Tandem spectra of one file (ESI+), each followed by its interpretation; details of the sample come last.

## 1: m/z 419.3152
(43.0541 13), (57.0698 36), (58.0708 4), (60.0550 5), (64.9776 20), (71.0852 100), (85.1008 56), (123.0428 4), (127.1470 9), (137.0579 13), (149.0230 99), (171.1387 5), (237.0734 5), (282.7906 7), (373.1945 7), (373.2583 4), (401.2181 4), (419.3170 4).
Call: C26H42O4, seen as [M+H]+. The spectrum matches Bis(3,5,5-trimethylhexyl) phthalate, CC(CCOC(=O)c1ccccc1C(=O)OCCC(C)CC(C)(C)C)CC(C)(C)C (MSI level 2). Isomers are not excluded.
Peaks: 419.3170 C26H43O4+ (precursor) | 149.0230 C8H5O3+ | 127.1470 C9H19+ | 85.1008 C6H13+ | 71.0852 C5H11+ | 57.0698 C4H9+ | 43.0541 C3H7+

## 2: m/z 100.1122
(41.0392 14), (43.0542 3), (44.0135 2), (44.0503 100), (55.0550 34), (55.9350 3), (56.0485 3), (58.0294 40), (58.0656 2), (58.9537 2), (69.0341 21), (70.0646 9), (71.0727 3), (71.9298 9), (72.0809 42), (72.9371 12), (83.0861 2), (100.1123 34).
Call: Likely formula C6H13N ([M+H]+, ion C6H14N+). (p = 0.97).
Peaks: 100.1123 C6H14N+ (precursor) | 72.0809 C4H10N+ (loss of C2H4) | 70.0646 C4H8N+ (loss of C2H6) | 55.0550 C4H7+ (loss of C2H7N) | 44.0503 C2H6N+ (loss of C4H8) | 41.0392 C3H5+ (loss of C3H9N)
Ranked candidates for C6H13N [M+H]+: 0.13 CC1CCCCN1 | 0.06 Cyclohexylamine, NC1CCCCC1 | 0.03 2,5-dimethylpyrrolidine, CC1CCC(C)N1 | 0.78 other

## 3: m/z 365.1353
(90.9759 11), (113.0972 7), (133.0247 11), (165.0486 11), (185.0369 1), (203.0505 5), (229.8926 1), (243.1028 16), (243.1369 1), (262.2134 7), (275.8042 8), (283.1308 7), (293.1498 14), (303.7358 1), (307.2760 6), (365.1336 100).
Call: No confident match or formula.

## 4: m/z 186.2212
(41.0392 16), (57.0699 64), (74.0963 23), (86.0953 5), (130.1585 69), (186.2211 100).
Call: Neutral formula C12H27N ([M+H]+); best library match Tributylamine, SMILES CCCCN(CCCC)CCCC.
Peaks: 186.2211 C12H28N+ (precursor) | 130.1585 C8H20N+ (piece *N(CCCC)CCCC) | 86.0953 C5H12N+ | 74.0963 C4H12N+ | 57.0699 C4H9+ (piece *CCCC)

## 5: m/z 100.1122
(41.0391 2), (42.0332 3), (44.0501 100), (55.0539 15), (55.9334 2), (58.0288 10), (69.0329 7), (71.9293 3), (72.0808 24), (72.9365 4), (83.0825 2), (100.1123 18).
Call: Likely formula C6H13N ([M+H]+, ion C6H14N+). (p = 0.97).
Peaks: 100.1123 C6H14N+ (precursor) | 72.0808 C4H10N+ (loss of C2H4) | 55.0539 C4H7+ (loss of C2H7N) | 44.0501 C2H6N+ (loss of C4H8)
Ranked candidates for C6H13N [M+H]+: 0.13 CC1CCCCN1 | 0.06 Cyclohexylamine, NC1CCCCC1 | 0.03 2,5-dimethylpyrrolidine, CC1CCC(C)N1 | 0.78 other

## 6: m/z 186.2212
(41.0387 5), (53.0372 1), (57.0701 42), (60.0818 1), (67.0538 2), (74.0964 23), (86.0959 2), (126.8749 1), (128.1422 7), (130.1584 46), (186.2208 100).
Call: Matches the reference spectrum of Tributylamine. Formula C12H27N, ion [M+H]+, structure CCCCN(CCCC)CCCC. No standard was run, so an isomer is possible.
Peaks: 186.2208 C12H28N+ (precursor) | 130.1584 C8H20N+ (piece *N(CCCC)CCCC) | 128.1422 C8H18N+ (piece *N(CCCC)CCCC) | 86.0959 C5H12N+ | 74.0964 C4H12N+ | 57.0701 C4H9+ (piece *CCCC)

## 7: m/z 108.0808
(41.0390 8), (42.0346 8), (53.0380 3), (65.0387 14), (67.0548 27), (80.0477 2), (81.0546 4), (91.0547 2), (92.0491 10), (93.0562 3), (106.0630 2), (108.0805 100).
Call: Putatively 2,6-Dimethylpyridine (C7H9N, [M+H]+): Cc1cccc(C)n1.
Peaks: 108.0805 C7H10N+ (precursor) | 93.0562 C6H7N+• | 92.0491 C6H6N+ (loss of CH4) | 67.0548 C5H7+ (loss of C2H3N) | 65.0387 C5H5+ (loss of C2H5N) | 42.0346 C2H4N+ (loss of C5H6) | 41.0390 C3H5+ (loss of C4H5N)

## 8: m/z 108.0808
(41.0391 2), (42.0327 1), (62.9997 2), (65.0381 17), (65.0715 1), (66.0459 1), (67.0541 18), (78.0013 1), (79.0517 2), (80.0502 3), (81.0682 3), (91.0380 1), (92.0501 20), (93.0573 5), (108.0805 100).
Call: [M+H]+ of 2,6-Dimethylpyridine (C7H9N); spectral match. Cc1cccc(C)n1 The spectrum does not separate it from 3,5-Dimethylpyridine (Cc1cncc(C)c1).
Peaks: 108.0805 C7H10N+ (precursor) | 93.0573 C6H7N+• | 92.0501 C6H6N+ (loss of CH4) | 80.0502 C5H6N+ (loss of C2H4) | 67.0541 C5H7+ (loss of C2H3N) | 65.0381 C5H5+ (loss of C2H5N) | 42.0327 C2H4N+ (loss of C5H6) | 41.0391 C3H5+ (loss of C4H5N)

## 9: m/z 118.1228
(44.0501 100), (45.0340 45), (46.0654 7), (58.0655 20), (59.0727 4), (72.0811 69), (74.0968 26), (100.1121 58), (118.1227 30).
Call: Putatively N,N-Diethylethanolamine (C6H15NO, [M+H]+): CCN(CC)CCO.
Peaks: 118.1227 C6H16NO+ (precursor) | 100.1121 C6H14N+ (loss of H2O) | 74.0968 C4H12N+ (loss of C2H4O) | 72.0811 C4H10N+ (loss of C2H6O) | 58.0655 C3H8N+ (loss of C3H8O) | 46.0654 C2H8N+ (loss of C4H8O) | 45.0340 C2H5O+ (loss of C4H11N) | 44.0501 C2H6N+ (loss of C4H10O)

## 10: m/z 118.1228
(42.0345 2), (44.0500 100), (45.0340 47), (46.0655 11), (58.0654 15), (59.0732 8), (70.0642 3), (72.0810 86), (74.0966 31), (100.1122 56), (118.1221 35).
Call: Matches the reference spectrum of N,N-Diethylethanolamine. Formula C6H15NO, ion [M+H]+, structure CCN(CC)CCO. No standard was run, so an isomer is possible.
Peaks: 118.1221 C6H16NO+ (precursor) | 100.1122 C6H14N+ (loss of H2O) | 74.0966 C4H12N+ (loss of C2H4O) | 72.0810 C4H10N+ (loss of C2H6O) | 70.0642 C4H8N+ (loss of C2H8O) | 58.0654 C3H8N+ (loss of C3H8O) | 46.0655 C2H8N+ (loss of C4H8O) | 45.0340 C2H5O+ (loss of C4H11N) | 44.0500 C2H6N+ (loss of C4H10O)

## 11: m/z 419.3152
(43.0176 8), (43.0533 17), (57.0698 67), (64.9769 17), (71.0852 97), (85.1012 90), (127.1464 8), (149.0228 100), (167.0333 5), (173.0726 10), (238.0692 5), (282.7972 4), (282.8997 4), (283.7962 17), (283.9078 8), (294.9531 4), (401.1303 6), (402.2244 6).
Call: Putatively Bis(3,5,5-trimethylhexyl) phthalate (C26H42O4, [M+H]+): CC(CCOC(=O)c1ccccc1C(=O)OCCC(C)CC(C)(C)C)CC(C)(C)C No standard was run, so an isomer is possible.
Peaks: 167.0333 C8H7O4+ | 149.0228 C8H5O3+ | 85.1012 C6H13+ | 71.0852 C5H11+ | 57.0698 C4H9+ | 43.0533 C3H7+

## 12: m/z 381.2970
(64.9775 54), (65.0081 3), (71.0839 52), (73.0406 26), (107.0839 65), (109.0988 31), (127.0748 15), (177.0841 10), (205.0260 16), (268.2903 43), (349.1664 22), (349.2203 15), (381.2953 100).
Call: Unknown.

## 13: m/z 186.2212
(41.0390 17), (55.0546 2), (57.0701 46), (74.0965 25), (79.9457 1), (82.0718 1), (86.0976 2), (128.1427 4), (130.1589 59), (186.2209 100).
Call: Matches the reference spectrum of Tributylamine. Formula C12H27N, ion [M+H]+, structure CCCCN(CCCC)CCCC. Isomers are not excluded.
Peaks: 186.2209 C12H28N+ (precursor) | 130.1589 C8H20N+ (piece *N(CCCC)CCCC) | 128.1427 C8H18N+ (piece *N(CCCC)CCCC) | 74.0965 C4H12N+ | 57.0701 C4H9+ (piece *CCCC)

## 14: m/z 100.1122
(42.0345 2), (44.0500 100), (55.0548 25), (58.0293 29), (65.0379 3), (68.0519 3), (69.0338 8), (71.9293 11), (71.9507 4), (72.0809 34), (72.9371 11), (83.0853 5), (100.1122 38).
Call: Likely formula C6H13N ([M+H]+, ion C6H14N+). (p = 0.97).
Peaks: 100.1122 C6H14N+ (precursor) | 83.0853 C6H11+ (loss of NH3) | 72.0809 C4H10N+ (loss of C2H4) | 55.0548 C4H7+ (loss of C2H7N) | 44.0500 C2H6N+ (loss of C4H8)
Ranked candidates for C6H13N [M+H]+: 0.13 CC1CCCCN1 | 0.06 Cyclohexylamine, NC1CCCCC1 | 0.03 2,5-dimethylpyrrolidine, CC1CCC(C)N1 | 0.78 other

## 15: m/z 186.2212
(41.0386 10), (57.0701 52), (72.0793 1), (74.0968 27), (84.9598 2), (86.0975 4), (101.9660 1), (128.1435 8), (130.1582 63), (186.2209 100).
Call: Composition C12H28N+; not identified further. (p = 1.00).
Peaks: 186.2209 C12H28N+ (precursor) | 130.1582 C8H20N+ (loss of C4H8) | 128.1435 C8H18N+ (loss of C4H10) | 74.0968 C4H12N+ | 57.0701 C4H9+ | 41.0386 C3H5+

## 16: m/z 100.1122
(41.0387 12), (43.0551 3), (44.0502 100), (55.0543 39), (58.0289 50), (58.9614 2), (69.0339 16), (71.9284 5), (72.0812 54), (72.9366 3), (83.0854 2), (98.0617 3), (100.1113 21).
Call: Likely formula C6H13N ([M+H]+, ion C6H14N+). (p = 0.97).
Peaks: 100.1113 C6H14N+ (precursor) | 72.0812 C4H10N+ (loss of C2H4) | 55.0543 C4H7+ (loss of C2H7N) | 44.0502 C2H6N+ (loss of C4H8) | 41.0387 C3H5+ (loss of C3H9N)
Ranked candidates for C6H13N [M+H]+: 0.13 CC1CCCCN1 | 0.06 Cyclohexylamine, NC1CCCCC1 | 0.03 2,5-dimethylpyrrolidine, CC1CCC(C)N1 | 0.78 other

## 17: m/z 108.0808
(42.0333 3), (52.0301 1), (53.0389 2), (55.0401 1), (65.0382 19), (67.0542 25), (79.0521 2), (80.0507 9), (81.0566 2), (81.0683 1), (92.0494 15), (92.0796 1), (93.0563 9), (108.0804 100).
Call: 2,6-Dimethylpyridine, C7H9N, [M+H]+, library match (level 2). SMILES Cc1cccc(C)n1 The isomer 3,5-Dimethylpyridine (Cc1cncc(C)c1) fits about as well.
Peaks: 108.0804 C7H10N+ (precursor) | 93.0563 C6H7N+• | 92.0494 C6H6N+ (loss of CH4) | 67.0542 C5H7+ (loss of C2H3N) | 65.0382 C5H5+ (loss of C2H5N)

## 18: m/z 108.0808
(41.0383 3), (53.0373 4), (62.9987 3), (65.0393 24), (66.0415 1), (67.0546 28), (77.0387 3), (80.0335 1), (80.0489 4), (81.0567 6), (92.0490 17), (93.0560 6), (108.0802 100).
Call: [M+H]+ of 2,6-Dimethylpyridine (C7H9N); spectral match. Cc1cccc(C)n1.
Peaks: 108.0802 C7H10N+ (precursor) | 93.0560 C6H7N+• | 92.0490 C6H6N+ (loss of CH4) | 80.0489 C5H6N+ (loss of C2H4) | 67.0546 C5H7+ (loss of C2H3N) | 65.0393 C5H5+ (loss of C2H5N)

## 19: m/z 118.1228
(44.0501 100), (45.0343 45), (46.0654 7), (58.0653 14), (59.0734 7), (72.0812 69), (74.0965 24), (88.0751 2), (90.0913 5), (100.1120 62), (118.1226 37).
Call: Level 2: N,N-Diethylethanolamine | C6H15NO | [M+H]+ | CCN(CC)CCO.
Peaks: 118.1226 C6H16NO+ (precursor) | 100.1120 C6H14N+ (loss of H2O) | 74.0965 C4H12N+ (loss of C2H4O) | 72.0812 C4H10N+ (loss of C2H6O) | 58.0653 C3H8N+ (loss of C3H8O) | 46.0654 C2H8N+ (loss of C4H8O) | 45.0343 C2H5O+ (loss of C4H11N) | 44.0501 C2H6N+ (loss of C4H10O)

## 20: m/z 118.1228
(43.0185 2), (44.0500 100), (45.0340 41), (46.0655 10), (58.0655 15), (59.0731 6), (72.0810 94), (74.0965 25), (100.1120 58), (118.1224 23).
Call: [M+H]+ of N,N-Diethylethanolamine (C6H15NO); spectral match. CCN(CC)CCO.
Peaks: 118.1224 C6H16NO+ (precursor) | 100.1120 C6H14N+ (loss of H2O) | 74.0965 C4H12N+ (loss of C2H4O) | 72.0810 C4H10N+ (loss of C2H6O) | 58.0655 C3H8N+ (loss of C3H8O) | 46.0655 C2H8N+ (loss of C4H8O) | 45.0340 C2H5O+ (loss of C4H11N) | 44.0500 C2H6N+ (loss of C4H10O)

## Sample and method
Organism: Homo sapiens
Instrument: 6545 Q-TOF LC/MS
Study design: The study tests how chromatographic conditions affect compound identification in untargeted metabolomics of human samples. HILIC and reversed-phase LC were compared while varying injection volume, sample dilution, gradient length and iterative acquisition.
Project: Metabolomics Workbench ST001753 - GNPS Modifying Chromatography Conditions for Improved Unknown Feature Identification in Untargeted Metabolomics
Tags: GNPS
Repository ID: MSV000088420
